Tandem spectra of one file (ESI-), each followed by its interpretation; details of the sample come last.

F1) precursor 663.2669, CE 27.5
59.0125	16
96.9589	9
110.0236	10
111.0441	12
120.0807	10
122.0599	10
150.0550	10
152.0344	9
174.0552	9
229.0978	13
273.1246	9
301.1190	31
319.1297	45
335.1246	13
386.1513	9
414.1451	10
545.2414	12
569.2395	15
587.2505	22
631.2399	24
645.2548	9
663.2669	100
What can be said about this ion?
Ion C34H39N4O10-, likely [M-H]- of C34H40N4O10; structure open. Confidence 0.94.
Annotated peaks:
663.2669: precursor
631.2399: C33H35N4O9- (loss of CH4O)
587.2505: C32H35N4O7- (loss of C2H4O3)
414.1451: C24H20N3O4-
386.1513: C23H20N3O3-
335.1246: C16H19N2O6-
319.1297: C16H19N2O5-
301.1190: C16H17N2O4-
273.1246: C15H17N2O3-
229.0978: C13H13N2O2-
174.0552: C8H6N4O-•
152.0344: C5H4N4O2-•
150.0550: C6H6N4O-•
122.0599: C5H6N4-•
111.0441: C4H5N3O-•

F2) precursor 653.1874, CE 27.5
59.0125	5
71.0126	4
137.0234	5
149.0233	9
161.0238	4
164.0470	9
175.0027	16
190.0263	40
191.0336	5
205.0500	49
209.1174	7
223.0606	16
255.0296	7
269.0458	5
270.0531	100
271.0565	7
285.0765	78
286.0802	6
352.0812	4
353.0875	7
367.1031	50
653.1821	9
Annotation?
Composition C33H33O14-; not identified further. Confidence 1.00.
Annotated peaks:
653.1821: precursor
367.1031: C17H19O9-
353.0875: C16H17O9-
285.0765: C16H13O5-
270.0531: C15H10O5-•
269.0458: C15H9O5-
223.0606: C11H11O5-
205.0500: C11H9O4-

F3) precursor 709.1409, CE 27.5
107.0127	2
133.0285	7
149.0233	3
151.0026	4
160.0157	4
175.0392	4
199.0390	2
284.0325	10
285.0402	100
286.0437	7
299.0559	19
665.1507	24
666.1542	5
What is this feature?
Ion C34H29O17-, likely [M-H]- of C34H30O17; structure open. Confidence 0.98.
Annotated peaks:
665.1507: C33H29O15- (loss of CO2)
299.0559: C16H11O6-
285.0402: C15H9O6-

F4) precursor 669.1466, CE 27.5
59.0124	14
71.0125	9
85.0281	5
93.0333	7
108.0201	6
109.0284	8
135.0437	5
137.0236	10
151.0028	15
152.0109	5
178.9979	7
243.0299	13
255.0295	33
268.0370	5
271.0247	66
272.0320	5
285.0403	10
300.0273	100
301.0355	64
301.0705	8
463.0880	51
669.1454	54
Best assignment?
Ion C32H29O16-, likely [M-H]- of C32H30O16; structure open. Likely class: Flavonoids. Confidence 0.97.
Annotated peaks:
669.1454: precursor
463.0880: C21H19O12-
301.0355: C15H9O7-
300.0273: C15H8O7-•
285.0403: C15H9O6-
243.0299: C13H7O5-
137.0236: C7H5O3-
Candidates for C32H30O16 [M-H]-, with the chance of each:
COc1cc(C=CC(=O)OCC2OC(Oc3c(-c4ccc(O)c(O)c4)oc4cc(O)cc(O)c4c3=O)C(O)C(O)C2O)cc(OC)c1O, p=49%
COc1cc(C=CC(=O)OC2C(Oc3c(-c4ccc(O)c(O)c4)oc4cc(O)cc(O)c4c3=O)OC(CO)C(O)C2O)cc(OC)c1O, p=4%
something else, p=47%

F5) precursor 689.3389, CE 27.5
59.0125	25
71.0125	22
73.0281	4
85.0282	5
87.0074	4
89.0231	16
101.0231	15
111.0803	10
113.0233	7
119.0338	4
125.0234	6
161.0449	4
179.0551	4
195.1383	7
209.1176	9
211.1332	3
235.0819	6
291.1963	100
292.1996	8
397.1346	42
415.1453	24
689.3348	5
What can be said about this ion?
Composition C33H53O15-; not identified further. Confidence 0.96.
Annotated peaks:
689.3348: precursor
415.1453: C15H27O13-
397.1346: C15H25O12-
291.1963: C18H27O3-
235.0819: C9H15O7-
209.1176: C12H17O3-
195.1383: C12H19O2-

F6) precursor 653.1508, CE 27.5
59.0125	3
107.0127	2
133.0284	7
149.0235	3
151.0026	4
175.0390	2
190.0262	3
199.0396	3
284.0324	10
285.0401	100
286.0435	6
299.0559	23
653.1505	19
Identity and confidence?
Ion C32H29O15-, likely [M-H]- of C32H30O15; structure open. Confidence 0.99.
Annotated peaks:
653.1505: precursor
299.0559: C16H11O6-
285.0401: C15H9O6-
284.0324: C15H8O6-•
Candidates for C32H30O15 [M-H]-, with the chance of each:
COc1cc(C=CC(=O)OCC2OC(Oc3cc(O)c4c(=O)cc(-c5ccc(O)c(O)c5)oc4c3)C(O)C(O)C2O)cc(OC)c1O (in silico), p=9%
COc1cc(C=CC(=O)OC2C(Oc3cc(O)c4c(=O)cc(-c5ccc(O)c(O)c5)oc4c3)OC(CO)C(O)C2O)cc(OC)c1O (in silico), p=4%
something else, p=87%

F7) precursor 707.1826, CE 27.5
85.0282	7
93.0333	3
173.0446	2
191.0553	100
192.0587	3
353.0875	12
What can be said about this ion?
Composition C32H35O18-; not identified further. Likely class: Organooxygen compounds. Confidence 1.00.
Annotated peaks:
353.0875: C16H17O9-
191.0553: C7H11O6-
Candidates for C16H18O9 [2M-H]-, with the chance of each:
Chlorogenic Acid, O=C(C=Cc1ccc(O)c(O)c1)OC1CC(O)(C(=O)O)CC(O)C1O, p=30%
something else, p=70%

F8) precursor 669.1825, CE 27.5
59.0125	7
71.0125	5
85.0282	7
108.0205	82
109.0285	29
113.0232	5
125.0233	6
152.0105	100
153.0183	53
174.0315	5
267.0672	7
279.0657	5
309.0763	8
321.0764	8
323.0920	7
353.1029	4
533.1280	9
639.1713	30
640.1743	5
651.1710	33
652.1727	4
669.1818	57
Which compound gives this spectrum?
C33H24F3N8O5- fits the precursor and fragments; [M-H]- of C33H25F3N8O5. Structure not assigned.
Annotated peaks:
669.1818: precursor
651.1710: C33H22F3N8O4- (loss of H2O)
639.1713: C32H22F3N8O4- (loss of CH2O)
108.0205: C4H2N3O-

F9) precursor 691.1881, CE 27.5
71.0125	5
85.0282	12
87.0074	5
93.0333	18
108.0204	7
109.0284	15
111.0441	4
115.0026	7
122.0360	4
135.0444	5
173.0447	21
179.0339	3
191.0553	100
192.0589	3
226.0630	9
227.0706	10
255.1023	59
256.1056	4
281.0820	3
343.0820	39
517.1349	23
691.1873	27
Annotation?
Ion C32H35O17-, likely [M-H]- of C32H36O17; structure open. Confidence 0.97.
Annotated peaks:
691.1873: precursor
517.1349: C25H25O12- (loss of C7H10O5)
343.0820: C18H15O7-
255.1023: C16H15O3-
191.0553: C7H11O6-
135.0444: C8H7O2-

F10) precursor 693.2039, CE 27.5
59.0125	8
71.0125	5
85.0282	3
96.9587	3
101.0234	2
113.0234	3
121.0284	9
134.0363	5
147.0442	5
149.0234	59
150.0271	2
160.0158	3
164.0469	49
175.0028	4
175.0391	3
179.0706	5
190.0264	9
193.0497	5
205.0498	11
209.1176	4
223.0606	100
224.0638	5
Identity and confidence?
Formula only (level 4): C32H29F3N8O7, [M-H]-.

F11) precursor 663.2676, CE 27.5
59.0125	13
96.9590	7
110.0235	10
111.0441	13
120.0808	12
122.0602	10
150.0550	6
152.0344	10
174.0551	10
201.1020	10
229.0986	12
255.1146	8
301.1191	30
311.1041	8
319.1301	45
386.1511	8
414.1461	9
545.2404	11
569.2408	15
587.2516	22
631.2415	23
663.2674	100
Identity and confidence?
Ion C34H39N4O10-, likely [M-H]- of C34H40N4O10; structure open. Confidence 0.94.
Annotated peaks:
663.2674: precursor
631.2415: C33H35N4O9- (loss of CH4O)
587.2516: C32H35N4O7- (loss of C2H4O3)
414.1461: C24H20N3O4-
386.1511: C23H20N3O3-
319.1301: C16H19N2O5-
311.1041: C17H15N2O4-
301.1191: C16H17N2O4-
255.1146: C15H15N2O2-
229.0986: C13H13N2O2-
174.0551: C8H6N4O-•
152.0344: C5H4N4O2-•
150.0550: C6H6N4O-•
122.0602: C5H6N4-•
111.0441: C4H5N3O-•

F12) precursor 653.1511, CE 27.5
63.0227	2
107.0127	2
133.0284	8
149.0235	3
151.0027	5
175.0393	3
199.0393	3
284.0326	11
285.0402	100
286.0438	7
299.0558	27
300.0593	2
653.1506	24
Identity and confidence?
Ion C32H29O15-, likely [M-H]- of C32H30O15; structure open. Likely class: Flavonoids. Confidence 0.98.
Annotated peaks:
653.1506: precursor
299.0558: C16H11O6-
285.0402: C15H9O6-
284.0326: C15H8O6-•
Candidates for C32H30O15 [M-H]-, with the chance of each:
COc1cc(C=CC(=O)OCC2OC(Oc3cc(O)c4c(=O)cc(-c5ccc(O)c(O)c5)oc4c3)C(O)C(O)C2O)cc(OC)c1O (in silico), p=9%
COc1cc(C=CC(=O)OC2C(Oc3cc(O)c4c(=O)cc(-c5ccc(O)c(O)c5)oc4c3)OC(CO)C(O)C2O)cc(OC)c1O (in silico), p=4%
something else, p=87%

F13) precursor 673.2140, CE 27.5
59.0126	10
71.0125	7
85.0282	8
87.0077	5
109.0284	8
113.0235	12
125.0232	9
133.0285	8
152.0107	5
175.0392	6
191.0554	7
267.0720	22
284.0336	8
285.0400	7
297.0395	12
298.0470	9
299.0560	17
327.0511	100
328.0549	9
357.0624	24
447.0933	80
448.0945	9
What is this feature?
Composition C33H37O15-; not identified further. Confidence 0.93.
Annotated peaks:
447.0933: C21H19O11-
357.0624: C18H13O8-
327.0511: C17H11O7-
299.0560: C16H11O6-
285.0400: C15H9O6-
267.0720: C9H15O9-
191.0554: C7H11O6-

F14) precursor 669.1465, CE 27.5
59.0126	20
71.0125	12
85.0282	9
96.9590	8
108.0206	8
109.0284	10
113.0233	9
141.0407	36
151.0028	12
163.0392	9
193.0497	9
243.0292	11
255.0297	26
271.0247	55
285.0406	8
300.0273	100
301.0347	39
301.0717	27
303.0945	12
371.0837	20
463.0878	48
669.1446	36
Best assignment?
Ion C32H29O16-, likely [M-H]- of C32H30O16; structure open. Likely class: Flavonoids. Confidence 0.92.
Annotated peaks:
669.1446: precursor
463.0878: C21H19O12-
371.0837: C12H19O13-
301.0717: C16H13O6-
301.0347: C15H9O7-
300.0273: C15H8O7-•
285.0406: C15H9O6-
243.0292: C13H7O5-
141.0407: C3H9O6-
Candidates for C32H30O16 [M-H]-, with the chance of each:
COc1cc(C=CC(=O)OCC2OC(Oc3c(-c4ccc(O)c(O)c4)oc4cc(O)cc(O)c4c3=O)C(O)C(O)C2O)cc(OC)c1O, p=49%
COc1cc(C=CC(=O)OC2C(Oc3c(-c4ccc(O)c(O)c4)oc4cc(O)cc(O)c4c3=O)OC(CO)C(O)C2O)cc(OC)c1O, p=4%
something else, p=47%

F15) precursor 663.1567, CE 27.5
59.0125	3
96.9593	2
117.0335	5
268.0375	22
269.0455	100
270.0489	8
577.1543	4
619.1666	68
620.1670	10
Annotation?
Ion C30H31O17-, likely [M-H]- of C30H32O17; structure open. Confidence 0.92.
Annotated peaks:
619.1666: C29H31O15- (loss of CO2)
269.0455: C15H9O5-
268.0375: C15H8O5-•
Candidates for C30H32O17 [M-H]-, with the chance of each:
Apigenin 7-(6''-malonylneohesperidoside), CC1OC(OC2C(Oc3cc(O)c4c(=O)cc(-c5ccc(O)cc5)oc4c3)OC(COC(=O)CC(=O)O)C(O)C2O)C(O)C(O)C1O, p=13%
CC1OC(Oc2cc(O)c3c(=O)cc(-c4ccc(O)cc4)oc3c2)C(O)C(O)C1OC1OC(COC(=O)CC(=O)O)C(O)C(O)C1O (in silico), p=4%
COC1C(OC2C(Oc3cc(O)c4c(=O)cc(-c5ccc(O)cc5)oc4c3)OC(COC(=O)CC(=O)O)C(O)C2O)OCC1(O)CO (in silico), p=3%
something else, p=80%

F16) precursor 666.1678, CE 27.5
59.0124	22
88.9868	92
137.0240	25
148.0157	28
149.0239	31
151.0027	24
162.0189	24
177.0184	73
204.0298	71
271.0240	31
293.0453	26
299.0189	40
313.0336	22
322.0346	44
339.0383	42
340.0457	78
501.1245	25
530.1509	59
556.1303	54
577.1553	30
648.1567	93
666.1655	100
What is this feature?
Level 4: C32H26FN9O5S | [M-H]-.
Annotated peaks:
666.1655: precursor
648.1567: C32H23FN9O4S- (loss of H2O)
340.0457: C18H11FNO3S-
299.0189: C16H8FO3S-
151.0027: C8H4FS-
137.0240: C7H5O3-
88.9868: C3H2FS-

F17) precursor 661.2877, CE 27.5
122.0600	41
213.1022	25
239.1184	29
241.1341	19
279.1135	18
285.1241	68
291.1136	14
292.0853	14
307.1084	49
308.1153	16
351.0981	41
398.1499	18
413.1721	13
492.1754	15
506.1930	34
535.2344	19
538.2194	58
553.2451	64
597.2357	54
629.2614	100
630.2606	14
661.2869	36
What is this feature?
Ion C35H41N4O9-, likely [M-H]- of C35H42N4O9; structure open. Confidence 0.93.
Annotated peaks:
661.2869: precursor
629.2614: C34H37N4O8- (loss of CH4O)
597.2357: C33H33N4O7- (loss of C2H8O2)
538.2194: C28H32N3O8- (loss of C7H9NO)
506.1930: C27H28N3O7- (loss of C8H13NO2)
413.1721: C22H25N2O6-
398.1499: C21H22N2O6-•
351.0981: C19H15N2O5-
307.1084: C18H15N2O3-
292.0853: C17H12N2O3-•
291.1136: C18H15N2O2-
285.1241: C16H17N2O3-
279.1135: C17H15N2O2-
241.1341: C15H17N2O-
239.1184: C15H15N2O-
122.0600: C5H6N4-•

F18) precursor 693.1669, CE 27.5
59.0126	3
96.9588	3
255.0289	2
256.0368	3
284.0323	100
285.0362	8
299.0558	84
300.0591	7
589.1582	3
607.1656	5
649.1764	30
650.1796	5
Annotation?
Ion C31H33O18-, likely [M-H]- of C31H34O18; structure open. Likely class: Flavonoids. Confidence 1.00.
Annotated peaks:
649.1764: C30H33O16- (loss of CO2)
607.1656: C28H31O15- (loss of C3H2O3)
299.0558: C16H11O6-
284.0323: C15H8O6-•
Candidates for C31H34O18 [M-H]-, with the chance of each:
COc1ccc(-c2cc(=O)c3c(O)cc(OC4OC(COC(=O)CC(=O)O)C(O)C(O)C4OC4OC(C)C(O)C(O)C4O)cc3o2)cc1O (in silico), p=8%
COc1cc(-c2cc(=O)c3c(O)cc(OC4OC(COC(=O)CC(=O)O)C(O)C(O)C4OC4OC(C)C(O)C(O)C4O)cc3o2)ccc1O (in silico), p=6%
something else, p=86%

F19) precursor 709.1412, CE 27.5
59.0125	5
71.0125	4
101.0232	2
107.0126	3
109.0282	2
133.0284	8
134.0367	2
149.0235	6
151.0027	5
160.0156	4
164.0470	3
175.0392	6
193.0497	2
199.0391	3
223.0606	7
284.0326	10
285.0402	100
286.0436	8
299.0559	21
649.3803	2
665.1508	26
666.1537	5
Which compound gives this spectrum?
Ion C34H29O17-, likely [M-H]- of C34H30O17; structure open. Likely class: Flavonoids. Confidence 0.98.
Annotated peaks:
665.1508: C33H29O15- (loss of CO2)
299.0559: C16H11O6-
285.0402: C15H9O6-
284.0326: C15H8O6-•
223.0606: C11H11O5-

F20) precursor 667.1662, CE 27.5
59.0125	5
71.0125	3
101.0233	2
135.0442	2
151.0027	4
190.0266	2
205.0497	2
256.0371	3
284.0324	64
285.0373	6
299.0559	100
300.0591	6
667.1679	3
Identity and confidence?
Ion C33H31O15-, likely [M-H]- of C33H32O15; structure open. Likely class: Flavonoids. Confidence 0.97.
Annotated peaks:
667.1679: precursor
299.0559: C16H11O6-
284.0324: C15H8O6-•

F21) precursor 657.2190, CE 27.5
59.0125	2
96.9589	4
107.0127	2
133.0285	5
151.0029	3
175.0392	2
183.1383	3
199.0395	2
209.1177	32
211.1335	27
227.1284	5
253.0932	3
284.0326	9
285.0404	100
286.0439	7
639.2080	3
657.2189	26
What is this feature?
Formula only (level 4): C33H29F3N8O4, [M-H]-.

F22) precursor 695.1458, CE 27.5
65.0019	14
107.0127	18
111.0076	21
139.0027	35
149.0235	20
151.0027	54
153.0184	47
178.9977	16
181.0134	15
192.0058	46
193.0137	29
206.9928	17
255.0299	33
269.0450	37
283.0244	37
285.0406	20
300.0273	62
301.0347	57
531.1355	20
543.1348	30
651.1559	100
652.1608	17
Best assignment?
Ion C30H31O19-, likely [M-H]- of C30H32O19; structure open. Likely class: Flavonoids. Confidence 0.95.
Annotated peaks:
651.1559: C29H31O17- (loss of CO2)
543.1348: C23H27O15- (loss of C7H4O4)
531.1355: C22H27O15- (loss of C8H4O4)
301.0347: C15H9O7-
300.0273: C15H8O7-•
285.0406: C15H9O6-
269.0450: C15H9O5-
193.0137: C9H5O5-
181.0134: C8H5O5-
Candidates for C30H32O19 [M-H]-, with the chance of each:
Quercetin 3-(6''-malonylneohesperidoside), CC1OC(OC2C(Oc3c(-c4ccc(O)c(O)c4)oc4cc(O)cc(O)c4c3=O)OC(COC(=O)CC(=O)O)C(O)C2O)C(O)C(O)C1O, p=30%
CC1OC(OCC2OC(Oc3c(-c4ccc(O)c(O)c4)oc4cc(O)cc(O)c4c3=O)C(O)C(OC(=O)CC(=O)O)C2O)C(O)C(O)C1O, p=13%
something else, p=57%

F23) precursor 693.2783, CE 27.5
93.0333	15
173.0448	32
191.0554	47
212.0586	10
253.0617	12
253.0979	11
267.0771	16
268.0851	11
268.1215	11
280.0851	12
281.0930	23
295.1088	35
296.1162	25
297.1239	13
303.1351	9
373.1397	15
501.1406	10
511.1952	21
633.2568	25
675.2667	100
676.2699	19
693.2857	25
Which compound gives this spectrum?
Composition C35H41N4O11-; not identified further. Confidence 0.91.
Annotated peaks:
693.2857: precursor
675.2667: C35H39N4O10- (loss of H2O)
633.2568: C33H37N4O9- (loss of C2H4O2)
511.1952: C23H31N2O11- (loss of C12H10N2)
373.1397: C19H21N2O6-
303.1351: C16H19N2O4-
297.1239: C17H17N2O3-
296.1162: C17H16N2O3-•
295.1088: C17H15N2O3-
281.0930: C16H13N2O3-
280.0851: C16H12N2O3-•
268.1215: C16H16N2O2-•
268.0851: C15H12N2O3-•
267.0771: C15H11N2O3-
253.0979: C15H13N2O2-
253.0617: C14H9N2O3-
212.0586: C12H8N2O2-•
191.0554: C7H11O6-
173.0448: C7H9O5-
93.0333: C4H3N3-•

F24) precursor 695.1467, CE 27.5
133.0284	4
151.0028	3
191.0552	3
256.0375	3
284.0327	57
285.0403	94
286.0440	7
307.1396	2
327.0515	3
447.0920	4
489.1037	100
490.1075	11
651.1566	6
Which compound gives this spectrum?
[M-H]- of C30H32O19: Kaempferol 3-(6''-malonylglucoside)-7-glucoside, O=C(O)CC(=O)OCC1OC(Oc2c(-c3ccc(O)cc3)oc3cc(OC4OC(CO)C(O)C(O)C4O)cc(O)c3c2=O)C(O)C(O)C1O, or an isomer much like it. Confidence 0.97.
Annotated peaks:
651.1566: C29H31O17- (loss of CO2)
489.1037: C23H21O12-
285.0403: C15H9O6-
284.0327: C15H8O6-•

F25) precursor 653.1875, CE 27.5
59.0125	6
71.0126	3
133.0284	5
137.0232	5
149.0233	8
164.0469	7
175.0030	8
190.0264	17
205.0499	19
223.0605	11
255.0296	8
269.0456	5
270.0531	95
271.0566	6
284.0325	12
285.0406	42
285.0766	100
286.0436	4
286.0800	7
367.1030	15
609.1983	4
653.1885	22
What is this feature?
Ion C33H33O14-, likely [M-H]- of C33H34O14; structure open. Confidence 0.99.
Annotated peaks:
653.1885: precursor
367.1030: C17H19O9-
285.0766: C16H13O5-
285.0406: C15H9O6-
284.0325: C15H8O6-•
270.0531: C15H10O5-•
269.0456: C15H9O5-
223.0605: C11H11O5-
205.0499: C11H9O4-
190.0264: C10H6O4-•

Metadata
Species named by the depositors: Wisteria sinensis
Acquired on: Q Exactive
Project: Reference metabolome of Wisteria sinensis, several tissues, redundant spectra removed
